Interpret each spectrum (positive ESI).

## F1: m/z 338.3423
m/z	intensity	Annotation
81.0697	1	C6H9+
83.0850	5	C6H11+
93.0670	1
97.0664	1
97.0991	2
100.0770	1
107.9687	1
109.0983	1
111.0802	1	C7H11O+
111.1155	3	C8H15+
114.0901	1	C6H12NO+
125.0939	2
125.1306	1
128.1067	1	C7H14NO+
135.1180	1
139.1519	1
142.1264	1
149.1317	2	C11H17+ (loss of C11H27NO)
156.1378	1	C9H18NO+ (loss of C13H26)
163.1529	2
167.1428	1	C11H19O+ (loss of C11H25N)
170.1532	1	C10H20NO+ (loss of C12H24)
181.1608	1
184.1725	2
198.1856	2	C12H24NO+ (loss of C10H20)
212.2037	1
226.2189	1
240.2279	1
254.2503	2
268.2627	1	C17H34NO+ (loss of C5H10)
282.2811	1
303.3062	6	C22H39+ (loss of H2O + NH3)
304.3097	1
321.3151	16	C22H41O+ (loss of NH3)
322.3181	3
338.3432	100	precursor
Annotation: Likely formula C22H43NO ([M+H]+, ion C22H44NO+). Likely class: Fatty Acyls. (p = 0.96). RT = 685 s

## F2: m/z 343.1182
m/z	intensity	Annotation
135.0435	1	C8H7O2+
149.0252	1
150.0305	1
163.0735	1	C10H11O2+ (loss of C9H8O4)
177.0596	1
178.9703	1
204.0352	1
234.9994	1
236.8722	1
239.0676	1	C15H11O3+ (loss of C4H8O3)
268.0441	1
282.0901	3
284.0683	1
285.0725	4	C16H13O5+ (loss of C3H6O)
286.0778	1
291.0326	1
297.0195	1
297.0733	5	C17H13O5+ (loss of C2H6O)
298.0674	1
299.0853	3
309.0780	1
310.0825	2
311.0576	2
313.0697	11	C17H13O6+ (loss of C2H6)
314.0609	1
315.0751	1
316.9955	1
325.0876	1
327.0882	1
327.1134	1
328.0881	4
328.1262	1
329.3650	1
331.9262	1
332.9965	1
343.1175	100	precursor
Annotation: Likely formula C19H18O6 ([M+H]+, ion C19H19O6+). Likely class: Flavonoids. (p = 0.90). RT = 319 s.
Chance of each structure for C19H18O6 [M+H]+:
  COc1cc(O)c2c(=O)c(OC)c(-c3ccc(C)c(OC)c3)oc2c1, p=0.06
  COc1ccc(-c2oc3cc(C)cc(O)c3c(=O)c2OC)cc1OC, p=0.05
  COc1ccc(-c2cc(=O)c3c(OC)c(OC)ccc3o2)cc1OC, p=0.04
  Scutellarein tetramethyl ether, COc1ccc(-c2cc(=O)c3c(OC)c(OC)c(OC)cc3o2)cc1, p=0.04
  something else, p=0.81

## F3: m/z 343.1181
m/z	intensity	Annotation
153.0180	1	C7H5O4+ (loss of C12H14O2)
177.0857	1
185.0684	1
193.0976	1
195.0280	1
210.0382	1
233.0430	1
238.0473	1
239.0679	1	C15H11O3+ (loss of C4H8O3)
241.9956	1
254.0890	1
266.0696	1
267.0656	1	C16H11O4+ (loss of C3H8O2)
281.0786	2	C17H13O4+ (loss of C2H6O2)
282.0846	3
283.0914	1
284.0889	1
285.0743	6	C16H13O5+ (loss of C3H6O)
297.0782	5
298.0671	1
299.0917	7	C17H15O5+ (loss of C2H4O)
300.0956	2
306.8840	1
309.0757	3	C18H13O5+ (loss of CH6O)
310.0808	2
311.0570	2
312.7191	1
313.0718	15	C17H13O6+ (loss of C2H6)
314.0741	4
315.0785	1
325.0745	1
327.0882	2	C18H15O6+ (loss of CH4)
328.0972	6
329.0829	1
343.1185	100	precursor
Annotation: [M+H]+ of C19H18O6: Scutellarein tetramethyl ether, COc1ccc(-c2cc(=O)c3c(OC)c(OC)c(OC)cc3o2)cc1, or an isomer much like it. Likely class: Flavonoids. (p = 0.98). RT = 317 s.
Chance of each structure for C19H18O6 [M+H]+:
  Scutellarein tetramethyl ether, COc1ccc(-c2cc(=O)c3c(OC)c(OC)c(OC)cc3o2)cc1, p=0.39
  2-(4-hydroxy-3-methylphenyl)-5,6,7-trimethoxychromen-4-one, COc1cc2oc(-c3ccc(O)c(C)c3)cc(=O)c2c(OC)c1OC, p=0.03
  something else, p=0.58

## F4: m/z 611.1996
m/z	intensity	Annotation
85.0285	12	C4H5O2+
127.0400	3
129.0528	10
147.0635	12	C6H11O4+
148.0692	4
153.0182	21	C7H5O4+
165.0197	4
177.0553	20	C10H9O3+
179.0329	8	C9H7O4+
195.0313	6
196.0432	3
245.0454	5	C13H9O5+
258.0540	4
263.0532	4	C13H11O6+
285.0778	3
286.0475	8
301.0695	41	C16H13O6+
302.0746	5
303.0874	100	C16H15O6+
304.0832	11
305.0920	4
315.0890	4	C10H19O11+
431.1336	8	C22H23O9+ (loss of C6H12O6)
432.1386	3
449.1449	10	C22H25O10+ (loss of C6H10O5)
463.1187	19	C22H23O11+ (loss of C6H12O4)
465.1399	18	C22H25O11+ (loss of C6H10O4)
466.1481	6
609.1955	7
Annotation: The ion is C28H35O15+. Likely class: Flavonoids. (p = 1.00). RT = 165 s

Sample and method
Organism or sample type: Citrus sinensis
MS platform: maXis 4G
Run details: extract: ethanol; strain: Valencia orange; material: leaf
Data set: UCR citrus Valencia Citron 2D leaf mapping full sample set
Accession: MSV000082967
